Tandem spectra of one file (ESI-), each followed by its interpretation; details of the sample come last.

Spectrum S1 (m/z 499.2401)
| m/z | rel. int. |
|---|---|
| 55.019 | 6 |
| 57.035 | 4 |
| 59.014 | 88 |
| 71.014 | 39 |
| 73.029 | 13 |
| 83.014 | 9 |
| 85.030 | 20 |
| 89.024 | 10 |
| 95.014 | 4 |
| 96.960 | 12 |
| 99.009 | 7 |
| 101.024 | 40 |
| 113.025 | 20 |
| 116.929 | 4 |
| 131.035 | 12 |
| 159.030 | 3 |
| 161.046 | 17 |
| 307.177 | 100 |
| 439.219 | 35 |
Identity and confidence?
C21H39O13-; most likely C19H36O11 as [M+CH3COO]-. No structure assigned. Class: Fatty Acyls. Energy setting: 27.5.
Peak assignments: 55.019 C3H3O-; 57.035 C3H5O-; 59.014 C2H3O2-; 71.014 C3H3O2-; 73.029 C3H5O2-; 83.014 C4H3O2-; 85.030 C4H5O2-; 89.024 C3H5O3-; 99.009 C4H3O3-; 101.024 C4H5O3-; 113.025 C5H5O3-; 131.035 C5H7O4-; 161.046 C6H9O5-; 307.177 C14H27O7-; 439.219 C19H35O11- loss of C2H4O2

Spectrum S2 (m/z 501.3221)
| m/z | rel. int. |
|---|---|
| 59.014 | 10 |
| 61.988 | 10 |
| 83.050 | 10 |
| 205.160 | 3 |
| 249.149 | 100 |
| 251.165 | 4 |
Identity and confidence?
Level 4: C30H46O6 | [M-H]-. Energy setting: 27.5.
Peak assignments: 59.014 C2H3O2-; 83.050 C5H7O-; 249.149 C15H21O3-

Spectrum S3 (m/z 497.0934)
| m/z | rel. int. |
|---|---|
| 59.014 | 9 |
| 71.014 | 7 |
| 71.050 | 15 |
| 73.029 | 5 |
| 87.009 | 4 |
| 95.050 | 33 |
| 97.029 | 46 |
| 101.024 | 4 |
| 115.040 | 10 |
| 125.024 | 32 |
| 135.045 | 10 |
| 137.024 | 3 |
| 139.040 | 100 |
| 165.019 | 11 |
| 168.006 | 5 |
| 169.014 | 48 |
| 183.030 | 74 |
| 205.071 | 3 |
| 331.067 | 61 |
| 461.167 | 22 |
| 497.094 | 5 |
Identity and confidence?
C21H21O14-; most likely C21H22O14 as [M-H]-. No structure assigned. Energy setting: 27.5.
Peak assignments: 59.014 C2H3O2-; 71.014 C3H3O2-; 71.050 C4H7O-; 73.029 C3H5O2-; 95.050 C6H7O-; 97.029 C5H5O2-; 101.024 C4H5O3-; 115.040 C5H7O3-; 125.024 C6H5O3-; 135.045 C8H7O2-; 139.040 C7H7O3-; 165.019 C8H5O4-; 169.014 C7H5O5-; 183.030 C8H7O5-; 331.067 C13H15O10-; 497.094 C21H21O14- (precursor)

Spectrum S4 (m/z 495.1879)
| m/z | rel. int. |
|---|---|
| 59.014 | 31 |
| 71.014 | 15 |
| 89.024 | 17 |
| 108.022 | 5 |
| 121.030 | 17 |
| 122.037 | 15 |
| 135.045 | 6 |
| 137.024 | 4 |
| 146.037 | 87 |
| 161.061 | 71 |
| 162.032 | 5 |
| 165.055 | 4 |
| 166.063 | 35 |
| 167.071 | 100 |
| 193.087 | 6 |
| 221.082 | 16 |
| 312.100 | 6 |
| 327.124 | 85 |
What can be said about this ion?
C24H31O11-; most likely C24H32O11 as [M-H]-. No structure assigned. Energy setting: 27.5.
Peak assignments: 59.014 C2H3O2-; 71.014 C3H3O2-; 89.024 C3H5O3-; 121.030 C7H5O2-; 122.037 C7H6O2-•; 135.045 C8H7O2-; 146.037 C9H6O2-•; 161.061 C10H9O2-; 166.063 C9H10O3-•; 167.071 C9H11O3-; 193.087 C11H13O3-; 221.082 C12H13O4-; 327.124 C19H19O5-

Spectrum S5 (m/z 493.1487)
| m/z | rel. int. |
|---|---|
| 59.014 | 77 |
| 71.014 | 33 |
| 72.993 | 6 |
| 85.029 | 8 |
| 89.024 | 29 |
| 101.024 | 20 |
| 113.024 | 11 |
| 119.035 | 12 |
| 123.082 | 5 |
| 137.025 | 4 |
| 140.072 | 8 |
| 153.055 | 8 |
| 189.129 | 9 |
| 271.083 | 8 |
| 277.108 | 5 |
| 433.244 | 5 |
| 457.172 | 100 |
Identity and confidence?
C21H30ClO11-; most likely C21H31ClO11 as [M-H]-. No structure assigned. Energy setting: 27.5.
Peak assignments: 59.014 C2H3O2-; 71.014 C3H3O2-; 72.993 C2HO3-; 85.029 C4H5O2-; 89.024 C3H5O3-; 101.024 C4H5O3-; 113.024 C5H5O3-; 119.035 C4H7O4-; 123.082 C8H11O-; 153.055 C8H9O3-; 189.129 C13H17O-; 271.083 C12H15O7-; 277.108 C15H17O5-; 457.172 C21H29O11- loss of HCl

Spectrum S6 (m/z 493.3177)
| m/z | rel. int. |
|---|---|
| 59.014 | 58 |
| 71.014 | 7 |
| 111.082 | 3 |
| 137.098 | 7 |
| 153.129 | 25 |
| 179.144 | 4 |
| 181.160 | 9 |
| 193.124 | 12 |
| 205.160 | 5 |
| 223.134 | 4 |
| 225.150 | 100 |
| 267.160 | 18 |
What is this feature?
Best ion formula, uncertain: C28H45O7-. Energy setting: 27.5.
Peak assignments: 59.014 C2H3O2-; 71.014 C3H3O2-; 137.098 C9H13O-; 153.129 C10H17O-; 179.144 C12H19O-; 181.160 C12H21O-; 193.124 C12H17O2-; 205.160 C14H21O-; 223.134 C13H19O3-; 225.150 C13H21O3-; 267.160 C15H23O4-

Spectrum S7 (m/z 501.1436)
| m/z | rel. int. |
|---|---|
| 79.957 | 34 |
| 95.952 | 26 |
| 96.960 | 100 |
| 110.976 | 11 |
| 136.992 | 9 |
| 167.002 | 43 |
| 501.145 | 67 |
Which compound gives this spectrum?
Ion C22H29O11S-; neutral C22H30O11S, RDBE 8; structure open. Energy setting: 27.5.
Peak assignments: 96.960 HO4S-; 110.976 CH3O4S-; 136.992 C3H5O4S-; 167.002 C4H7O5S-; 501.145 C22H29O11S- (precursor)

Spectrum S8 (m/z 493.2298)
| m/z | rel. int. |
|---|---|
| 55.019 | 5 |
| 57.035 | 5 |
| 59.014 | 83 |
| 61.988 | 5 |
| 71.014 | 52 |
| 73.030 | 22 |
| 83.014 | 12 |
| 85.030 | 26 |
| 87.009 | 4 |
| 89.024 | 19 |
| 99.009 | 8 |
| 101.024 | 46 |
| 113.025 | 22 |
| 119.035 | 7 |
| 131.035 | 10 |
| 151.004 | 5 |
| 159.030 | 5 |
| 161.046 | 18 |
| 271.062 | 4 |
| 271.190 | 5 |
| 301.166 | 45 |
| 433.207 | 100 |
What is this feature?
The ion is C22H37O12-. Energy setting: 27.5.
Peak assignments: 55.019 C3H3O-; 57.035 C3H5O-; 59.014 C2H3O2-; 71.014 C3H3O2-; 73.030 C3H5O2-; 83.014 C4H3O2-; 85.030 C4H5O2-; 89.024 C3H5O3-; 99.009 C4H3O3-; 101.024 C4H5O3-; 113.025 C5H5O3-; 119.035 C4H7O4-; 131.035 C5H7O4-; 159.030 C6H7O5-; 161.046 C6H9O5-; 301.166 C15H25O6-; 433.207 C20H33O10- loss of C2H4O2

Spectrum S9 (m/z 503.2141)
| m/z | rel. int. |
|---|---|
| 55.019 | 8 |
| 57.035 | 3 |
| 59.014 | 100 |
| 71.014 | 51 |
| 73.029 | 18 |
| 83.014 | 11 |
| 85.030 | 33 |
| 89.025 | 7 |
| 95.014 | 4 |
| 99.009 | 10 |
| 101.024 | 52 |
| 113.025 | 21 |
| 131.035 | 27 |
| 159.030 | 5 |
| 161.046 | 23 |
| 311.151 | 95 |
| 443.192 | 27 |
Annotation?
The ion is C23H35O12-. Energy setting: 27.5.
Peak assignments: 55.019 C3H3O-; 59.014 C2H3O2-; 71.014 C3H3O2-; 73.029 C3H5O2-; 83.014 C4H3O2-; 85.030 C4H5O2-; 89.025 C3H5O3-; 99.009 C4H3O3-; 101.024 C4H5O3-; 113.025 C5H5O3-; 131.035 C5H7O4-; 159.030 C6H7O5-; 161.046 C6H9O5-; 311.151 C16H23O6-; 443.192 C21H31O10- loss of C2H4O2

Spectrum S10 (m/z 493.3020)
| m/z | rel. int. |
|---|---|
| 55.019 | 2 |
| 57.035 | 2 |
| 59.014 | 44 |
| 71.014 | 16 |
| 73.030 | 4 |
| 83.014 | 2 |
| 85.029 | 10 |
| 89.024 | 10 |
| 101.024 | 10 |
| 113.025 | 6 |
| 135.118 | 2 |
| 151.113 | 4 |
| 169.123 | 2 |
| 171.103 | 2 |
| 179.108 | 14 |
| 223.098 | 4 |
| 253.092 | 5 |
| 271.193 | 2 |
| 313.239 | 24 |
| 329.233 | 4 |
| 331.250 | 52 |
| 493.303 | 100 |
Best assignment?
The ion is C24H45O10-. Energy setting: 27.5.
Peak assignments: 59.014 C2H3O2-; 71.014 C3H3O2-; 73.030 C3H5O2-; 85.029 C4H5O2-; 89.024 C3H5O3-; 101.024 C4H5O3-; 113.025 C5H5O3-; 151.113 C10H15O-; 179.108 C11H15O2-; 223.098 C12H15O4-; 253.092 C9H17O8-; 313.239 C18H33O4-; 329.233 C18H33O5-; 331.250 C18H35O5-; 493.303 C24H45O10- (precursor)

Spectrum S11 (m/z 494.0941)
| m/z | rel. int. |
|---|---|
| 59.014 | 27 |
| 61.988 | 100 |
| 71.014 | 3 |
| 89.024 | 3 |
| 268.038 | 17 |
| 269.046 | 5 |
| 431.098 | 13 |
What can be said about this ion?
The ion is best explained as C21H20NO13-. Energy setting: 27.5.
Peak assignments: 59.014 C2H3O2-; 268.038 C15H8O5-•; 269.046 C15H9O5-

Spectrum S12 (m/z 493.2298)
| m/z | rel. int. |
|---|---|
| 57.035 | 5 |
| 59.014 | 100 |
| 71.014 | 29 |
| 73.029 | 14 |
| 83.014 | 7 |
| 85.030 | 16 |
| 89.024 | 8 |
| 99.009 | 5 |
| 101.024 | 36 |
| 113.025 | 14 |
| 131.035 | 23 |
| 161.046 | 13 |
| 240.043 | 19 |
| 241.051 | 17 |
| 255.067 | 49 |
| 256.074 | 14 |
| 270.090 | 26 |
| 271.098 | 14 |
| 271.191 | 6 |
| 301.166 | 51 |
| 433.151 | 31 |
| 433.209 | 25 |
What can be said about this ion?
The ion is C22H37O12-. Energy setting: 27.5.
Peak assignments: 57.035 C3H5O-; 59.014 C2H3O2-; 71.014 C3H3O2-; 73.029 C3H5O2-; 83.014 C4H3O2-; 85.030 C4H5O2-; 89.024 C3H5O3-; 99.009 C4H3O3-; 101.024 C4H5O3-; 113.025 C5H5O3-; 131.035 C5H7O4-; 161.046 C6H9O5-; 240.043 C14H8O4-•; 241.051 C14H9O4-; 255.067 C15H11O4-; 256.074 C15H12O4-•; 270.090 C16H14O4-•; 271.098 C16H15O4-; 271.191 C15H27O4-; 301.166 C15H25O6-; 433.209 C20H33O10- loss of C2H4O2

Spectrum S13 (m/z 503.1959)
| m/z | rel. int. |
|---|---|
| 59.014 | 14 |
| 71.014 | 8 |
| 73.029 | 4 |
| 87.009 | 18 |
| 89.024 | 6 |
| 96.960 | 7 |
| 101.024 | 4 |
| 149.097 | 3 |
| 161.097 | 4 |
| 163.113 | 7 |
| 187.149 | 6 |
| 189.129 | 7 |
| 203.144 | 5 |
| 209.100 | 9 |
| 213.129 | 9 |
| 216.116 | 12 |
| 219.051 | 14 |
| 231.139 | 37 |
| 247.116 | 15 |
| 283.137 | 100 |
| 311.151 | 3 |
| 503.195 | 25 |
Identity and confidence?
Level 4: C23H36O10S | [M-H]-. Energy setting: 27.5.
Peak assignments: 59.014 C2H3O2-; 71.014 C3H3O2-; 73.029 C3H5O2-; 87.009 C3H3O3-; 89.024 C3H5O3-; 96.960 HO4S-; 101.024 C4H5O3-; 163.113 C11H15O-; 187.149 C14H19-; 189.129 C13H17O-; 203.144 C14H19O-; 209.100 C12H17OS-; 213.129 C15H17O-; 216.116 C14H16O2-•; 219.051 C8H11O7-; 231.139 C15H19O2-; 247.116 C15H19OS-; 283.137 C15H23O3S-; 503.195 C23H35O10S- (precursor)

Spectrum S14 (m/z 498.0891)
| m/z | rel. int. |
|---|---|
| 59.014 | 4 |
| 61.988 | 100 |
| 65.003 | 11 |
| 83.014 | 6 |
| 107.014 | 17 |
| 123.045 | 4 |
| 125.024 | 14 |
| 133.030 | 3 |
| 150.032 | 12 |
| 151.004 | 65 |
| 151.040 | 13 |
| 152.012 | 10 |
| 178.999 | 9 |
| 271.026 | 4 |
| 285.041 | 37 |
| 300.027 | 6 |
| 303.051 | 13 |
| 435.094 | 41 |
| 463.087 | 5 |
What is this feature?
Precursor ion composition C20H20NO14-; no structure assigned. Energy setting: 27.5.
Peak assignments: 65.003 C4HO-; 83.014 C4H3O2-; 123.045 C7H7O2-; 125.024 C6H5O3-; 150.032 C8H6O3-•; 151.040 C8H7O3-; 285.041 C15H9O6-; 303.051 C15H11O7-

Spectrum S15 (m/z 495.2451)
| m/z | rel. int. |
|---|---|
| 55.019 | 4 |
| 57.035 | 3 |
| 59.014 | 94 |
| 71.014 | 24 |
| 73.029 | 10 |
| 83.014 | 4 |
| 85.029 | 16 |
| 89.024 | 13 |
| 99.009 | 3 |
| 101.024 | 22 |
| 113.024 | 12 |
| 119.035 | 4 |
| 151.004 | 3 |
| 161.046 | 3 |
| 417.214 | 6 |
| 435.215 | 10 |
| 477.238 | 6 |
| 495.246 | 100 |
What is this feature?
C22H39O12-; most likely C22H40O12 as [M-H]-. No structure assigned. Energy setting: 27.5.
Peak assignments: 59.014 C2H3O2-; 71.014 C3H3O2-; 73.029 C3H5O2-; 83.014 C4H3O2-; 85.029 C4H5O2-; 89.024 C3H5O3-; 101.024 C4H5O3-; 113.024 C5H5O3-; 417.214 C20H33O9- loss of C2H6O3; 495.246 C22H39O12- (precursor)

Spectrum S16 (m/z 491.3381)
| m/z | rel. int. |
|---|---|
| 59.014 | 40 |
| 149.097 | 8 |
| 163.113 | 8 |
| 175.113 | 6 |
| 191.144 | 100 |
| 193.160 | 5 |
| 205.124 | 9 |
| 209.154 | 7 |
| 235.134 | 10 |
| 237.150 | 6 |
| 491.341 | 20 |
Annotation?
Level 4: C29H48O6 | [M-H]-. Energy setting: 27.5.
Peak assignments: 59.014 C2H3O2-; 149.097 C10H13O-; 163.113 C11H15O-; 175.113 C12H15O-; 191.144 C13H19O-; 193.160 C13H21O-; 205.124 C13H17O2-; 209.154 C13H21O2-; 235.134 C14H19O3-; 237.150 C14H21O3-; 491.341 C29H47O6- (precursor)

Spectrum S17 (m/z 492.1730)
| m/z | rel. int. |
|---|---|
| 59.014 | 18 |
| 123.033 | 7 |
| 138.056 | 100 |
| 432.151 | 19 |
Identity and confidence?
C20H30NO13-; most likely C18H27NO11 as [M+CH3COO]-. No structure assigned. Energy setting: 27.5.
Peak assignments: 59.014 C2H3O2-; 138.056 C7H8NO2-; 432.151 C18H26NO11- loss of C2H4O2

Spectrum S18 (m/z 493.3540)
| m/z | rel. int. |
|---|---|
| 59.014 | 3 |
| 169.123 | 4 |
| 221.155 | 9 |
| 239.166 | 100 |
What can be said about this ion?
Best ion formula, uncertain: C29H49O6-. Energy setting: 27.5.
Peak assignments: 221.155 C14H21O2-; 239.166 C14H23O3-

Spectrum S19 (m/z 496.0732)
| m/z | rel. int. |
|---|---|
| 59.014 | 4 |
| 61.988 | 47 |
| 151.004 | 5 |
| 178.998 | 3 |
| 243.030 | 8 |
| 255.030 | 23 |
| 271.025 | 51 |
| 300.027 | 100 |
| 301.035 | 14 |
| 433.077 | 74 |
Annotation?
Formula only (level 4): ion C20H18NO14-; adduct uncertain. Energy setting: 27.5.
Peak assignments: 243.030 C13H7O5-; 300.027 C15H8O7-•; 301.035 C15H9O7-

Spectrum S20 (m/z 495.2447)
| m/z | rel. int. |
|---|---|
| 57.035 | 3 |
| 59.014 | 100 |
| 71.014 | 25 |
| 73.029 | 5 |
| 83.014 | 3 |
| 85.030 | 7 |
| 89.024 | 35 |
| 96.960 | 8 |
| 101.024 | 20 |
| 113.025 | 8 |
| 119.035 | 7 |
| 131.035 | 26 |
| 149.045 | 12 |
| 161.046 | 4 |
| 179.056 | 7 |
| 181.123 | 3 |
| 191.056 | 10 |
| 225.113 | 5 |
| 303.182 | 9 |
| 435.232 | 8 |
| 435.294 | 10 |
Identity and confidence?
The ion is C22H39O12-. Energy setting: 27.5.
Peak assignments: 59.014 C2H3O2-; 71.014 C3H3O2-; 73.029 C3H5O2-; 85.030 C4H5O2-; 89.024 C3H5O3-; 101.024 C4H5O3-; 113.025 C5H5O3-; 119.035 C4H7O4-; 131.035 C5H7O4-; 149.045 C5H9O5-; 179.056 C6H11O6-; 191.056 C7H11O6-; 225.113 C12H17O4-; 303.182 C15H27O6-

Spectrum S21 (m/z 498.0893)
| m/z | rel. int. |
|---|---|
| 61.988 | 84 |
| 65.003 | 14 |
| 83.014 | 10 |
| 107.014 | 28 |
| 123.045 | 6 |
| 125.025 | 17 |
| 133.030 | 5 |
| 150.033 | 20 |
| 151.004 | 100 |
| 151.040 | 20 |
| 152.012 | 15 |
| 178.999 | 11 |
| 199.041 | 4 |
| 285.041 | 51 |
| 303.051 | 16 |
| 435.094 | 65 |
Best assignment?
The ion is best explained as C20H20NO14-. Energy setting: 27.5.
Peak assignments: 65.003 C4HO-; 83.014 C4H3O2-; 123.045 C7H7O2-; 125.025 C6H5O3-; 133.030 C8H5O2-; 150.033 C8H6O3-•; 151.040 C8H7O3-; 152.012 C7H4O4-•; 199.041 C12H7O3-; 285.041 C15H9O6-; 303.051 C15H11O7-

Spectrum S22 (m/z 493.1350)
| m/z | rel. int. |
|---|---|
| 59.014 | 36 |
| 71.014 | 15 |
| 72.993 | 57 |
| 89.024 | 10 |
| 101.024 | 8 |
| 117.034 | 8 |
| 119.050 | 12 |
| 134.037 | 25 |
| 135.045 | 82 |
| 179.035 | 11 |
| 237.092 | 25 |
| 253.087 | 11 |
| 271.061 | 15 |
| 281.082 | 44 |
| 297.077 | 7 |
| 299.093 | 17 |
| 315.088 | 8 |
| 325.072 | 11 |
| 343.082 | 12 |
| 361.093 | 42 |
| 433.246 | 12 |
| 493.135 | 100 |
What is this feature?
The ion is C23H25O12-. Energy setting: 27.5.
Peak assignments: 59.014 C2H3O2-; 71.014 C3H3O2-; 72.993 C2HO3-; 89.024 C3H5O3-; 101.024 C4H5O3-; 117.034 C8H5O-; 119.050 C8H7O-; 134.037 C8H6O2-•; 135.045 C8H7O2-; 179.035 C9H7O4-; 237.092 C16H13O2-; 253.087 C16H13O3-; 271.061 C15H11O5-; 281.082 C17H13O4-; 297.077 C17H13O5-; 299.093 C17H15O5-; 315.088 C17H15O6-; 325.072 C18H13O6-; 343.082 C18H15O7-; 361.093 C18H17O8-; 493.135 C23H25O12- (precursor)

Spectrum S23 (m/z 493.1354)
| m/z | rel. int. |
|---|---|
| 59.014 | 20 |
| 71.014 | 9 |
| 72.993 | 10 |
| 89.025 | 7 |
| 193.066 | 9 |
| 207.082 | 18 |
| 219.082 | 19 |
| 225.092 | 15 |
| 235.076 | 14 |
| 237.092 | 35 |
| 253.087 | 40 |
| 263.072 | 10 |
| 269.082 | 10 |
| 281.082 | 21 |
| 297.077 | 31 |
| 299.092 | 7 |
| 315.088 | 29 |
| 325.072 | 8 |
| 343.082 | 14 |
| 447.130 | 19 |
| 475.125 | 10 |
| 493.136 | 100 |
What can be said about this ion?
The ion is C23H25O12-. Energy setting: 27.5.
Peak assignments: 59.014 C2H3O2-; 71.014 C3H3O2-; 72.993 C2HO3-; 89.025 C3H5O3-; 193.066 C14H9O-; 207.082 C15H11O-; 219.082 C16H11O-; 225.092 C15H13O2-; 235.076 C16H11O2-; 237.092 C16H13O2-; 253.087 C16H13O3-; 263.072 C17H11O3-; 269.082 C16H13O4-; 281.082 C17H13O4-; 297.077 C17H13O5-; 299.092 C17H15O5-; 315.088 C17H15O6-; 325.072 C18H13O6-; 343.082 C18H15O7-; 447.130 C22H23O10- loss of CH2O2; 475.125 C23H23O11- loss of H2O; 493.136 C23H25O12- (precursor)

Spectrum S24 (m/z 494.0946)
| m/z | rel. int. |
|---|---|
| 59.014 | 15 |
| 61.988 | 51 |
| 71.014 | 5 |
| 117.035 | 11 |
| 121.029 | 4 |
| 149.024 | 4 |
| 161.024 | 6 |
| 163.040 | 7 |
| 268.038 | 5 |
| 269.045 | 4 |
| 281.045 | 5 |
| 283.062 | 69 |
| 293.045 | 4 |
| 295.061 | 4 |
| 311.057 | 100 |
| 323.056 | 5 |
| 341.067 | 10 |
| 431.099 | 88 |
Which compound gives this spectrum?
Best ion formula, uncertain: C21H20NO13-. Energy setting: 27.5.
Peak assignments: 59.014 C2H3O2-; 71.014 C3H3O2-; 117.035 C8H5O-; 121.029 C7H5O2-; 161.024 C9H5O3-; 163.040 C9H7O3-; 283.062 C16H11O5-; 311.057 C17H11O6-; 323.056 C18H11O6-; 341.067 C18H13O7-

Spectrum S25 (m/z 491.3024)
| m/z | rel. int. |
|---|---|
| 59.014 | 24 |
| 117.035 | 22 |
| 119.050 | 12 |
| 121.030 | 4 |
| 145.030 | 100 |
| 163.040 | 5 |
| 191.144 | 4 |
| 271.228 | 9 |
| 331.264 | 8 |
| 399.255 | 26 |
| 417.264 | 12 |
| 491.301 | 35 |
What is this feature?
The ion is C28H43O7-. Class: Cinnamic acids and derivatives. Energy setting: 27.5.
Peak assignments: 59.014 C2H3O2-; 117.035 C8H5O-; 119.050 C8H7O-; 121.030 C7H5O2-; 145.030 C9H5O2-; 163.040 C9H7O3-; 191.144 C13H19O-; 271.228 C16H31O3-; 331.264 C22H35O2-; 399.255 C25H35O4- loss of C3H8O3; 417.264 C25H37O5- loss of C3H6O2; 491.301 C28H43O7- (precursor)

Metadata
Source given for the study: Illicium henryi
MS platform: Q Exactive
Dataset: Reference metabolome of Illicium henryi, several tissues, redundant spectra removed
